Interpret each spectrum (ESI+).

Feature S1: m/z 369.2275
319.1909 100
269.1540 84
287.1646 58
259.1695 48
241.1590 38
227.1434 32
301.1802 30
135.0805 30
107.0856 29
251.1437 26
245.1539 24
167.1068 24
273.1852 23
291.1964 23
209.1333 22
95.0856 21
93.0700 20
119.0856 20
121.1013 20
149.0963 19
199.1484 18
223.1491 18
Ion C20H33O6+, likely [M+H]+ of C20H32O6; structure open. (p = 0.95). Observed at 583 s.
Fragment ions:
- 319.1909 = C19H27O4+ loss of CH6O2
- 301.1802 = C19H25O3+ loss of CH8O3
- 291.1964 = C18H27O3+ loss of C2H6O3
- 287.1646 = C18H23O3+ loss of C2H10O3
- 273.1852 = C18H25O2+ loss of C2H8O4
- 269.1540 = C18H21O2+ loss of C2H12O4
- 259.1695 = C17H23O2+ loss of C3H10O4
- 251.1437 = C18H19O+ loss of C2H14O5
- 241.1590 = C17H21O+ loss of C3H12O5
- 223.1491 = C17H19+ loss of C3H14O6
- 199.1484 = C15H19+ loss of C5H14O6
- 167.1068 = C10H15O2+
- 149.0963 = C10H13O+
- 135.0805 = C9H11O+
- 121.1013 = C9H13+
- 119.0856 = C9H11+
- 107.0856 = C8H11+
- 95.0856 = C7H11+
- 93.0700 = C7H9+

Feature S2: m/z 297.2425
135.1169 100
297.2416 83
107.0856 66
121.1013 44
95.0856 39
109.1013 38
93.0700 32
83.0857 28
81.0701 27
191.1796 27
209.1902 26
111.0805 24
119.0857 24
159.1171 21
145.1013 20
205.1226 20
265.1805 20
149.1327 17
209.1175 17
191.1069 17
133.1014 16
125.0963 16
Composition C18H33O3+; not identified further. (p = 1.00). Observed at 583 s.
Fragment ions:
- 297.2416 = precursor
- 209.1902 = C14H25O+ loss of C4H8O2
- 191.1796 = C14H23+ loss of C4H10O3
- 159.1171 = C12H15+ loss of C6H18O3
- 149.1327 = C11H17+ loss of C7H16O3
- 145.1013 = C11H13+ loss of C7H20O3
- 135.1169 = C10H15+ loss of C8H18O3
- 133.1014 = C10H13+ loss of C8H20O3
- 125.0963 = C8H13O+ loss of C10H20O2
- 121.1013 = C9H13+ loss of C9H20O3
- 119.0857 = C9H11+ loss of C9H22O3
- 111.0805 = C7H11O+ loss of C11H22O2
- 109.1013 = C8H13+ loss of C10H20O3
- 107.0856 = C8H11+ loss of C10H22O3
- 95.0856 = C7H11+
- 93.0700 = C7H9+
- 83.0857 = C6H11+
- 81.0701 = C6H9+

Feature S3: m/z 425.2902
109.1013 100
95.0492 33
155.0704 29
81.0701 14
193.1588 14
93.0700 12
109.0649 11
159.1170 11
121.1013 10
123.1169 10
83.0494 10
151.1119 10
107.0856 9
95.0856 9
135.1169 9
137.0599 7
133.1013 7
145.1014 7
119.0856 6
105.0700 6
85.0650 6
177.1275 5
Composition C24H41O6+; not identified further. (p = 1.00). Observed at 584 s.
Fragment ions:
- 193.1588 = C13H21O+
- 177.1275 = C12H17O+
- 159.1170 = C12H15+
- 155.0704 = C8H11O3+
- 151.1119 = C10H15O+
- 145.1014 = C11H13+
- 137.0599 = C8H9O2+
- 135.1169 = C10H15+
- 133.1013 = C10H13+
- 123.1169 = C9H15+
- 121.1013 = C9H13+
- 119.0856 = C9H11+
- 109.1013 = C8H13+
- 109.0649 = C7H9O+
- 107.0856 = C8H11+
- 105.0700 = C8H9+
- 95.0856 = C7H11+
- 95.0492 = C6H7O+
- 93.0700 = C7H9+
- 85.0650 = C5H9O+
- 83.0494 = C5H7O+
- 81.0701 = C6H9+

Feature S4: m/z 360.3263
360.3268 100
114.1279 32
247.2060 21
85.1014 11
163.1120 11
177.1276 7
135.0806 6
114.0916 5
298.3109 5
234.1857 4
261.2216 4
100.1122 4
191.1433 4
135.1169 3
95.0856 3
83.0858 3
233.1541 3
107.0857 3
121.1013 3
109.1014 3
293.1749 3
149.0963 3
Ion C24H42NO+, likely [M+H]+ of C24H41NO; structure open. (p = 0.71). Observed at 585 s.
Fragment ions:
- 360.3268 = precursor
- 261.2216 = C18H29O+ loss of C6H13N
- 247.2060 = C17H27O+ loss of C7H15N
- 234.1857 = C15H24NO+ loss of C9H18
- 191.1433 = C13H19O+ loss of C11H23N
- 177.1276 = C12H17O+ loss of C12H25N
- 163.1120 = C11H15O+ loss of C13H27N
- 149.0963 = C10H13O+
- 135.1169 = C10H15+
- 135.0806 = C9H11O+
- 121.1013 = C9H13+
- 114.1279 = C7H16N+
- 114.0916 = C6H12NO+
- 109.1014 = C8H13+
- 107.0857 = C8H11+
- 100.1122 = C6H14N+
- 95.0856 = C7H11+
- 85.1014 = C6H13+
- 83.0858 = C6H11+

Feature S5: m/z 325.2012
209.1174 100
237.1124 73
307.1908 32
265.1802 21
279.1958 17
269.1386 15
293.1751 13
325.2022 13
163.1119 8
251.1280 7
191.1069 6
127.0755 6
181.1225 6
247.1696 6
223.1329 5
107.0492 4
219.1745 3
Composition C18H29O5+; not identified further. (p = 0.97). Observed at 590 s.
Fragment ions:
- 325.2022 = precursor
- 307.1908 = C18H27O4+ loss of H2O
- 293.1751 = C17H25O4+ loss of CH4O
- 279.1958 = C17H27O3+ loss of CH2O2
- 269.1386 = C14H21O5+ loss of C4H8
- 265.1802 = C16H25O3+ loss of C2H4O2
- 251.1280 = C14H19O4+ loss of C4H10O
- 247.1696 = C16H23O2+ loss of C2H6O3
- 237.1124 = C13H17O4+ loss of C5H12O
- 223.1329 = C13H19O3+ loss of C5H10O2
- 209.1174 = C12H17O3+ loss of C6H12O2
- 191.1069 = C12H15O2+ loss of C6H14O3
- 181.1225 = C11H17O2+ loss of C7H12O3
- 163.1119 = C11H15O+ loss of C7H14O4
- 127.0755 = C7H11O2+ loss of C11H18O3

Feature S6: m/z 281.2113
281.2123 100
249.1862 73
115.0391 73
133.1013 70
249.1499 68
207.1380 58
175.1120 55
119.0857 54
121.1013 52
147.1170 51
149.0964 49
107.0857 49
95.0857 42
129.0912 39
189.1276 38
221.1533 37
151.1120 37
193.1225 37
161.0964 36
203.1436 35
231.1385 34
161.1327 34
Composition C17H29O3+; not identified further. (p = 0.97). Observed at 590 s.
Fragment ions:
- 281.2123 = precursor
- 249.1862 = C16H25O2+ loss of CH4O
- 221.1533 = C14H21O2+ loss of C3H8O
- 207.1380 = C13H19O2+ loss of C4H10O
- 203.1436 = C14H19O+ loss of C3H10O2
- 193.1225 = C12H17O2+ loss of C5H12O
- 161.1327 = C12H17+ loss of C5H12O3
- 151.1120 = C10H15O+ loss of C7H14O2
- 149.0964 = C10H13O+ loss of C7H16O2
- 147.1170 = C11H15+ loss of C6H14O3
- 133.1013 = C10H13+ loss of C7H16O3
- 129.0912 = C7H13O2+ loss of C10H16O
- 121.1013 = C9H13+ loss of C8H16O3
- 119.0857 = C9H11+ loss of C8H18O3
- 115.0391 = C5H7O3+ loss of C12H22
- 107.0857 = C8H11+ loss of C9H18O3
- 95.0857 = C7H11+ loss of C10H18O3

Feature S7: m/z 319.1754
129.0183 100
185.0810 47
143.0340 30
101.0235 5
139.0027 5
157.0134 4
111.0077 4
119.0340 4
Ion C15H27O7+, likely [M+H]+ of C15H26O7; structure open. Likely class: Carboxylic acids and derivatives. (p = 1.00). Observed at 591 s.
Fragment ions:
- 185.0810 = C9H13O4+ loss of C6H14O3
- 157.0134 = C6H5O5+ loss of C9H22O2
- 143.0340 = C6H7O4+ loss of C9H20O3
- 129.0183 = C5H5O4+ loss of C10H22O3
- 111.0077 = C5H3O3+
- 101.0235 = C4H5O3+
Ranked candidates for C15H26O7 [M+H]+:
- CCCCOC(=O)CC(O)(CC(=O)OCCCC)C(=O)OC (in silico) 0.12
- CCCCOC(=O)CC(O)(CC(=O)OC)C(=O)OCCCC (in silico) 0.07
- CCCCOC(CC(=O)OC)(CC(=O)OCCC)C(=O)OC 0.03
- something else 0.78

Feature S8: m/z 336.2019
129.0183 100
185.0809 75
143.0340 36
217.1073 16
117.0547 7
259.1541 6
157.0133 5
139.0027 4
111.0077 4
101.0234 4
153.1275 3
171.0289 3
Ion C15H30NO7+, likely [M+NH4]+ of C15H26O7; structure open. (p = 1.00). Observed at 591 s.
Fragment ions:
- 259.1541 = C13H23O5+ loss of C2H7NO2
- 217.1073 = C10H17O5+ loss of C5H13NO2
- 157.0133 = C6H5O5+ loss of C9H25NO2
- 143.0340 = C6H7O4+ loss of C9H23NO3
- 129.0183 = C5H5O4+
- 117.0547 = C5H9O3+
- 111.0077 = C5H3O3+
Ranked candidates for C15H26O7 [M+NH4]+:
- CCCCOC(=O)CC(O)(CC(=O)OCCCC)C(=O)OC (in silico) 0.08
- CCCCOC(=O)CC(O)(CC(=O)OC)C(=O)OCCCC (in silico) 0.04
- something else 0.88

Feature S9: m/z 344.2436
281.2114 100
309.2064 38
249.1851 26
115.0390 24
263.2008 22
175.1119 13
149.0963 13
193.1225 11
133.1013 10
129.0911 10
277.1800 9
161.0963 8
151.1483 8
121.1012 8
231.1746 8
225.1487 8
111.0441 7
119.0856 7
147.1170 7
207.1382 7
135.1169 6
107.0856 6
Composition C18H34NO5+; not identified further. (p = 1.00). Observed at 591 s.
Fragment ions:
- 309.2064 = C18H29O4+ loss of H2O + NH3
- 281.2114 = C17H29O3+ loss of CH5NO2
- 277.1800 = C17H25O3+ loss of CH9NO2
- 263.2008 = C17H27O2+ loss of CH7NO3
- 249.1851 = C16H25O2+ loss of C2H9NO3
- 231.1746 = C16H23O+ loss of C2H11NO4
- 225.1487 = C13H21O3+ loss of C5H13NO2
- 175.1119 = C12H15O+ loss of C6H19NO4
- 161.0963 = C11H13O+ loss of C7H21NO4
- 151.1483 = C11H19+ loss of C7H15NO5
- 149.0963 = C10H13O+ loss of C8H21NO4
- 147.1170 = C11H15+ loss of C7H19NO5
- 135.1169 = C10H15+
- 133.1013 = C10H13+
- 129.0911 = C7H13O2+
- 121.1012 = C9H13+
- 119.0856 = C9H11+
- 115.0390 = C5H7O3+
- 111.0441 = C6H7O2+
- 107.0856 = C8H11+

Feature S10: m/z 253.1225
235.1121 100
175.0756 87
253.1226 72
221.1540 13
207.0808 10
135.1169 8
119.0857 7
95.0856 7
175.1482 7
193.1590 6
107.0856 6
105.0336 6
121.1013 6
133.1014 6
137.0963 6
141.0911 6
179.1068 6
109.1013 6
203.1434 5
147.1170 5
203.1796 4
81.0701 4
Ion C17H17O2+, likely [M+H]+ of C17H16O2; structure open. (p = 0.93). Observed at 592 s.
Fragment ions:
- 253.1226 = precursor
- 235.1121 = C17H15O+ loss of H2O
- 207.0808 = C15H11O+ loss of C2H6O
- 175.0756 = C11H11O2+ loss of C6H6
- 137.0963 = C9H13O+ loss of C8H4O
- 133.1014 = C10H13+ loss of C7H4O2
- 121.1013 = C9H13+ loss of C8H4O2
- 119.0857 = C9H11+ loss of C8H6O2
- 107.0856 = C8H11+ loss of C9H6O2
- 105.0336 = C7H5O+ loss of C10H12O
- 95.0856 = C7H11+ loss of C10H6O2
- 81.0701 = C6H9+ loss of C11H8O2

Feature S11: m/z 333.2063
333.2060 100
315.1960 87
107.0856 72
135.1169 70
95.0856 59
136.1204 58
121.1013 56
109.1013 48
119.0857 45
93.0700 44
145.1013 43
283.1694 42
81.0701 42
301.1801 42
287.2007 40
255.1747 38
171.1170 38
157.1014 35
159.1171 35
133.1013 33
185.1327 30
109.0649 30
Ion C20H29O4+, likely [M+H]+ of C20H28O4; structure open. (p = 0.71). Observed at 592 s.
Fragment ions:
- 333.2060 = precursor
- 315.1960 = C20H27O3+ loss of H2O
- 301.1801 = C19H25O3+ loss of CH4O
- 287.2007 = C19H27O2+ loss of CH2O2
- 283.1694 = C19H23O2+ loss of CH6O2
- 255.1747 = C18H23O+ loss of C2H6O3
- 185.1327 = C14H17+ loss of C6H12O4
- 171.1170 = C13H15+ loss of C7H14O4
- 159.1171 = C12H15+ loss of C8H14O4
- 157.1014 = C12H13+ loss of C8H16O4
- 145.1013 = C11H13+ loss of C9H16O4
- 135.1169 = C10H15+ loss of C10H14O4
- 133.1013 = C10H13+
- 121.1013 = C9H13+
- 119.0857 = C9H11+
- 109.1013 = C8H13+
- 109.0649 = C7H9O+
- 107.0856 = C8H11+
- 95.0856 = C7H11+
- 93.0700 = C7H9+
- 81.0701 = C6H9+

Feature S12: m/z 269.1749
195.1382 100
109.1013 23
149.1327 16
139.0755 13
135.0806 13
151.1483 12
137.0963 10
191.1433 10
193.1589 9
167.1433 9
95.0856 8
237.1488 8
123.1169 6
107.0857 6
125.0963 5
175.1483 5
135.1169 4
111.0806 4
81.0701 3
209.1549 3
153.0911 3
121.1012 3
Ion C15H25O4+, likely [M+H]+ of C15H24O4; structure open. (p = 0.91). Observed at 594 s.
Fragment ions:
- 237.1488 = C14H21O3+ loss of CH4O
- 195.1382 = C12H19O2+ loss of C3H6O2
- 193.1589 = C13H21O+ loss of C2H4O3
- 191.1433 = C13H19O+ loss of C2H6O3
- 175.1483 = C13H19+ loss of C2H6O4
- 167.1433 = C11H19O+ loss of C4H6O3
- 151.1483 = C11H19+ loss of C4H6O4
- 149.1327 = C11H17+ loss of C4H8O4
- 139.0755 = C8H11O2+ loss of C7H14O2
- 137.0963 = C9H13O+ loss of C6H12O3
- 135.0806 = C9H11O+ loss of C6H14O3
- 125.0963 = C8H13O+ loss of C7H12O3
- 123.1169 = C9H15+ loss of C6H10O4
- 109.1013 = C8H13+ loss of C7H12O4
- 107.0857 = C8H11+ loss of C7H14O4
- 95.0856 = C7H11+ loss of C8H14O4

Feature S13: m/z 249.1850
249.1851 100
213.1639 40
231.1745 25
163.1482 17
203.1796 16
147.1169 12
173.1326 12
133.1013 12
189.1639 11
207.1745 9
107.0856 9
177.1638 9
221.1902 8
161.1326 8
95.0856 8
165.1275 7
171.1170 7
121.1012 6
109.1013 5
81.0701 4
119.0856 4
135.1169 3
Ion C16H25O2+, likely [M+H]+ of C16H24O2; structure open. (p = 0.77). Observed at 599 s.
Fragment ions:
- 249.1851 = precursor
- 231.1745 = C16H23O+ loss of H2O
- 221.1902 = C15H25O+ loss of CO
- 213.1639 = C16H21+ loss of 2 H2O
- 207.1745 = C14H23O+ loss of C2H2O
- 203.1796 = C15H23+ loss of CH2O2
- 189.1639 = C14H21+ loss of C2H4O2
- 177.1638 = C13H21+ loss of C3H4O2
- 173.1326 = C13H17+ loss of C3H8O2
- 171.1170 = C13H15+ loss of C3H10O2
- 165.1275 = C11H17O+ loss of C5H8O
- 163.1482 = C12H19+ loss of C4H6O2
- 161.1326 = C12H17+ loss of C4H8O2
- 147.1169 = C11H15+ loss of C5H10O2
- 135.1169 = C10H15+ loss of C6H10O2
- 133.1013 = C10H13+ loss of C6H12O2
- 121.1012 = C9H13+ loss of C7H12O2
- 119.0856 = C9H11+ loss of C7H14O2
- 109.1013 = C8H13+ loss of C8H12O2
- 107.0856 = C8H11+ loss of C8H14O2
- 95.0856 = C7H11+ loss of C9H14O2
- 81.0701 = C6H9+ loss of C10H16O2

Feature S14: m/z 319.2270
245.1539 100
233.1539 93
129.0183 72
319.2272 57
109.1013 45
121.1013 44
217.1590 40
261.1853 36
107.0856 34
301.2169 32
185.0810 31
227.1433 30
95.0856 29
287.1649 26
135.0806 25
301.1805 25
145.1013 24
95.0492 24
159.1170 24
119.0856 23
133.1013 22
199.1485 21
Composition C20H31O3+; not identified further. (p = 1.00). Observed at 600 s.
Fragment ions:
- 319.2272 = precursor
- 301.2169 = C20H29O2+ loss of H2O
- 261.1853 = C17H25O2+ loss of C3H6O
- 245.1539 = C16H21O2+ loss of C4H10O
- 233.1539 = C15H21O2+ loss of C5H10O
- 217.1590 = C15H21O+ loss of C5H10O2
- 199.1485 = C15H19+ loss of C5H12O3
- 159.1170 = C12H15+ loss of C8H16O3
- 145.1013 = C11H13+ loss of C9H18O3
- 135.0806 = C9H11O+ loss of C11H20O2
- 133.1013 = C10H13+ loss of C10H18O3
- 121.1013 = C9H13+ loss of C11H18O3
- 119.0856 = C9H11+
- 109.1013 = C8H13+
- 107.0856 = C8H11+
- 95.0856 = C7H11+
- 95.0492 = C6H7O+

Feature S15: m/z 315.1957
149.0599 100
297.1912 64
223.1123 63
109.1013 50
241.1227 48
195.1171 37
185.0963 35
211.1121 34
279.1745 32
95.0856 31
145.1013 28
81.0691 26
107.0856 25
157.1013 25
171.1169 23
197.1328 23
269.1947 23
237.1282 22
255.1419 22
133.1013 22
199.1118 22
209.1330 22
Composition C20H27O3+; not identified further. (p = 1.00). Observed at 600 s.
Fragment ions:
- 279.1745 = C20H23O+ loss of 2 H2O
- 241.1227 = C16H17O2+ loss of C4H10O
- 237.1282 = C17H17O+ loss of C3H10O2
- 211.1121 = C15H15O+ loss of C5H12O2
- 209.1330 = C16H17+ loss of C4H10O3
- 199.1118 = C14H15O+ loss of C6H12O2
- 197.1328 = C15H17+ loss of C5H10O3
- 195.1171 = C15H15+ loss of C5H12O3
- 185.0963 = C13H13O+ loss of C7H14O2
- 171.1169 = C13H15+ loss of C7H12O3
- 157.1013 = C12H13+ loss of C8H14O3
- 149.0599 = C9H9O2+ loss of C11H18O
- 145.1013 = C11H13+ loss of C9H14O3
- 133.1013 = C10H13+ loss of C10H14O3
- 109.1013 = C8H13+
- 107.0856 = C8H11+
- 95.0856 = C7H11+
- 81.0691 = C6H9+

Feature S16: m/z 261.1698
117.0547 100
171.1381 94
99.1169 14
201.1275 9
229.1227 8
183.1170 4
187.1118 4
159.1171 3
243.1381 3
Ion C13H25O5+, likely [M+H]+ of C13H24O5; structure open. (p = 1.00). Observed at 601 s.
Fragment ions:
- 171.1381 = C10H19O2+ loss of C3H6O3
- 117.0547 = C5H9O3+ loss of C8H16O2
- 99.1169 = C7H15+ loss of C6H10O5

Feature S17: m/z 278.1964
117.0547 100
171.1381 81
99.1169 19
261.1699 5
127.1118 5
Ion C13H28NO5+, likely [M+NH4]+ of C13H24O5; structure open. (p = 0.98). Observed at 601 s.
Fragment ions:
- 261.1699 = C13H25O5+ loss of NH3
- 171.1381 = C10H19O2+ loss of C3H9NO3
- 127.1118 = C8H15O+ loss of C5H13NO4
- 117.0547 = C5H9O3+ loss of C8H19NO2
- 99.1169 = C7H15+ loss of C6H13NO5

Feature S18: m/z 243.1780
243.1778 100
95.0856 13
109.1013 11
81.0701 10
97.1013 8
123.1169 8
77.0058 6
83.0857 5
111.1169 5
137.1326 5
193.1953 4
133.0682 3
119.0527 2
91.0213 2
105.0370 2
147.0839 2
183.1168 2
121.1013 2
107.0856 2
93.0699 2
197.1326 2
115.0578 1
Composition C14H27OS+; not identified further. (p = 0.90). Observed at 601 s.
Fragment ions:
- 243.1778 = precursor
- 193.1953 = C14H25+ loss of H2OS
- 147.0839 = C7H15OS+ loss of C7H12
- 137.1326 = C10H17+ loss of C4H10OS
- 133.0682 = C6H13OS+ loss of C8H14
- 123.1169 = C9H15+ loss of C5H12OS
- 121.1013 = C9H13+ loss of C5H14OS
- 119.0527 = C5H11OS+ loss of C9H16
- 115.0578 = C6H11S+ loss of C8H16O
- 111.1169 = C8H15+ loss of C6H12OS
- 109.1013 = C8H13+ loss of C6H14OS
- 107.0856 = C8H11+ loss of C6H16OS
- 105.0370 = C4H9OS+ loss of C10H18
- 97.1013 = C7H13+ loss of C7H14OS
- 95.0856 = C7H11+ loss of C7H16OS
- 93.0699 = C7H9+ loss of C7H18OS
- 91.0213 = C3H7OS+ loss of C11H20
- 83.0857 = C6H11+ loss of C8H16OS
- 81.0701 = C6H9+ loss of C8H18OS
- 77.0058 = C2H5OS+ loss of C12H22

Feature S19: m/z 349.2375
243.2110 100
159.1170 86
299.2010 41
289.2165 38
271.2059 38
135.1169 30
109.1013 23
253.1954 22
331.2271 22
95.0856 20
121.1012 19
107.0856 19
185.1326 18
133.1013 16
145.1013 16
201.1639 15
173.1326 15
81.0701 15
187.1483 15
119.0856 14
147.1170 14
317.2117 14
Ion C21H33O4+, likely [M+H]+ of C21H32O4; structure open. (p = 0.86). Observed at 606 s.
Fragment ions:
- 331.2271 = C21H31O3+ loss of H2O
- 317.2117 = C20H29O3+ loss of CH4O
- 299.2010 = C20H27O2+ loss of CH6O2
- 289.2165 = C19H29O2+ loss of C2H4O2
- 271.2059 = C19H27O+ loss of C2H6O3
- 253.1954 = C19H25+ loss of C2H8O4
- 243.2110 = C18H27+ loss of C3H6O4
- 201.1639 = C15H21+ loss of C6H12O4
- 187.1483 = C14H19+ loss of C7H14O4
- 185.1326 = C14H17+ loss of C7H16O4
- 173.1326 = C13H17+ loss of C8H16O4
- 159.1170 = C12H15+ loss of C9H18O4
- 147.1170 = C11H15+
- 145.1013 = C11H13+
- 135.1169 = C10H15+
- 133.1013 = C10H13+
- 121.1012 = C9H13+
- 119.0856 = C9H11+
- 109.1013 = C8H13+
- 107.0856 = C8H11+
- 95.0856 = C7H11+
- 81.0701 = C6H9+

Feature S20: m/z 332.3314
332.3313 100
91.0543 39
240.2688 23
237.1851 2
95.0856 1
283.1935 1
[M]+ of C23H42N: Benzyl-dimethyl-tetradecylammonium, CCCCCCCCCCCCCC[N+](C)(C)Cc1ccccc1, or an isomer much like it. (p = 0.96). Observed at 609 s.
Fragment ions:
- 332.3313 = precursor
- 240.2688 = C16H34N+ loss of C7H8
- 91.0543 = C7H7+
Ranked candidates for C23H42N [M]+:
- Benzyl-dimethyl-tetradecylammonium, CCCCCCCCCCCCCC[N+](C)(C)Cc1ccccc1 0.96
- something else 0.04

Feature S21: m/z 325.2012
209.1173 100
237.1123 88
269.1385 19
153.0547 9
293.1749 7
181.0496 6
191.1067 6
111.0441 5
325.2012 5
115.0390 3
Best ion formula, uncertain: C18H29O5+. (p = 0.84). Observed at 610 s.
Fragment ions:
- 325.2012 = precursor
- 293.1749 = C17H25O4+ loss of CH4O
- 269.1385 = C14H21O5+ loss of C4H8
- 237.1123 = C13H17O4+ loss of C5H12O
- 209.1173 = C12H17O3+ loss of C6H12O2
- 191.1067 = C12H15O2+ loss of C6H14O3
- 181.0496 = C9H9O4+ loss of C9H20O
- 153.0547 = C8H9O3+ loss of C10H20O2
- 111.0441 = C6H7O2+

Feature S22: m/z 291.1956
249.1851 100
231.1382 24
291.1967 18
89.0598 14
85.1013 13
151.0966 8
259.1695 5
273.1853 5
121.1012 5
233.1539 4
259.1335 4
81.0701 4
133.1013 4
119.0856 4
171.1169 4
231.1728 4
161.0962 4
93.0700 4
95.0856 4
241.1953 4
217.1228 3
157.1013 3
Composition C18H27O3+; not identified further. (p = 1.00). Observed at 612 s.
Fragment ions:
- 291.1967 = precursor
- 273.1853 = C18H25O2+ loss of H2O
- 259.1695 = C17H23O2+ loss of CH4O
- 249.1851 = C16H25O2+ loss of C2H2O
- 233.1539 = C15H21O2+ loss of C3H6O
- 231.1382 = C15H19O2+ loss of C3H8O
- 121.1012 = C9H13+ loss of C9H14O3
- 85.1013 = C6H13+

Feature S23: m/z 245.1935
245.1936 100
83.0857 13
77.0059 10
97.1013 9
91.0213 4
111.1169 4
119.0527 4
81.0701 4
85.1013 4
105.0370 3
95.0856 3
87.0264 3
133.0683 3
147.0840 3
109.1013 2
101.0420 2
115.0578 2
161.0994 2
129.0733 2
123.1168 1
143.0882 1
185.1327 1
Ion C14H29OS+, likely [M+H]+ of C14H28OS; structure open. (p = 0.90). Observed at 615 s.
Fragment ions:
- 245.1936 = precursor
- 161.0994 = C8H17OS+ loss of C6H12
- 147.0840 = C7H15OS+ loss of C7H14
- 143.0882 = C8H15S+ loss of C6H14O
- 133.0683 = C6H13OS+ loss of C8H16
- 129.0733 = C7H13S+ loss of C7H16O
- 123.1168 = C9H15+ loss of C5H14OS
- 119.0527 = C5H11OS+ loss of C9H18
- 115.0578 = C6H11S+ loss of C8H18O
- 111.1169 = C8H15+ loss of C6H14OS
- 109.1013 = C8H13+ loss of C6H16OS
- 105.0370 = C4H9OS+ loss of C10H20
- 101.0420 = C5H9S+ loss of C9H20O
- 97.1013 = C7H13+ loss of C7H16OS
- 95.0856 = C7H11+ loss of C7H18OS
- 91.0213 = C3H7OS+ loss of C11H22
- 87.0264 = C4H7S+ loss of C10H22O
- 85.1013 = C6H13+ loss of C8H16OS
- 83.0857 = C6H11+ loss of C8H18OS
- 81.0701 = C6H9+ loss of C8H20OS
- 77.0059 = C2H5OS+ loss of C12H24

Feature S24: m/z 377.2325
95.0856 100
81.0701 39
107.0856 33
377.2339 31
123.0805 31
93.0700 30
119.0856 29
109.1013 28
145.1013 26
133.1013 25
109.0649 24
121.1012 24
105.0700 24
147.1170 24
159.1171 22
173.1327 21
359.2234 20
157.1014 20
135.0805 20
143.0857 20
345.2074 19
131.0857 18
Composition C22H33O5+; not identified further. (p = 1.00). Observed at 616 s.
Fragment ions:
- 377.2339 = precursor
- 345.2074 = C21H29O4+ loss of CH4O
- 173.1327 = C13H17+
- 159.1171 = C12H15+
- 157.1014 = C12H13+
- 147.1170 = C11H15+
- 145.1013 = C11H13+
- 143.0857 = C11H11+
- 135.0805 = C9H11O+
- 133.1013 = C10H13+
- 131.0857 = C10H11+
- 123.0805 = C8H11O+
- 121.1012 = C9H13+
- 119.0856 = C9H11+
- 109.1013 = C8H13+
- 109.0649 = C7H9O+
- 107.0856 = C8H11+
- 105.0700 = C8H9+
- 95.0856 = C7H11+
- 93.0700 = C7H9+
- 81.0701 = C6H9+

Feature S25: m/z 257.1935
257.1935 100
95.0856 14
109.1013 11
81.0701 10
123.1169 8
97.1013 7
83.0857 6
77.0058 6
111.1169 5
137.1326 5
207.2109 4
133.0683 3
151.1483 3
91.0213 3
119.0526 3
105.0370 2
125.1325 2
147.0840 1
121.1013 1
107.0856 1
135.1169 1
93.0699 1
Composition C15H29OS+; not identified further. (p = 0.95). Observed at 616 s.
Fragment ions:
- 257.1935 = precursor
- 207.2109 = C15H27+ loss of H2OS
- 151.1483 = C11H19+ loss of C4H10OS
- 147.0840 = C7H15OS+ loss of C8H14
- 137.1326 = C10H17+ loss of C5H12OS
- 135.1169 = C10H15+ loss of C5H14OS
- 133.0683 = C6H13OS+ loss of C9H16
- 125.1325 = C9H17+ loss of C6H12OS
- 123.1169 = C9H15+ loss of C6H14OS
- 121.1013 = C9H13+ loss of C6H16OS
- 119.0526 = C5H11OS+ loss of C10H18
- 111.1169 = C8H15+ loss of C7H14OS
- 109.1013 = C8H13+ loss of C7H16OS
- 107.0856 = C8H11+ loss of C7H18OS
- 105.0370 = C4H9OS+ loss of C11H20
- 97.1013 = C7H13+ loss of C8H16OS
- 95.0856 = C7H11+ loss of C8H18OS
- 93.0699 = C7H9+ loss of C8H20OS
- 91.0213 = C3H7OS+ loss of C12H22
- 83.0857 = C6H11+ loss of C9H18OS
- 81.0701 = C6H9+ loss of C9H20OS
- 77.0058 = C2H5OS+ loss of C13H24

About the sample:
Source given for the study: environmental samples
Mass spectrometer: Q Exactive
Study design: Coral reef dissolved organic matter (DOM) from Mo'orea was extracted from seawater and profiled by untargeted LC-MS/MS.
Run details: setting: coral reef, Mo'orea; material: seawater DOM (PPL extract); method: Q Exactive LC-MS/MS, PPL extract
Dataset: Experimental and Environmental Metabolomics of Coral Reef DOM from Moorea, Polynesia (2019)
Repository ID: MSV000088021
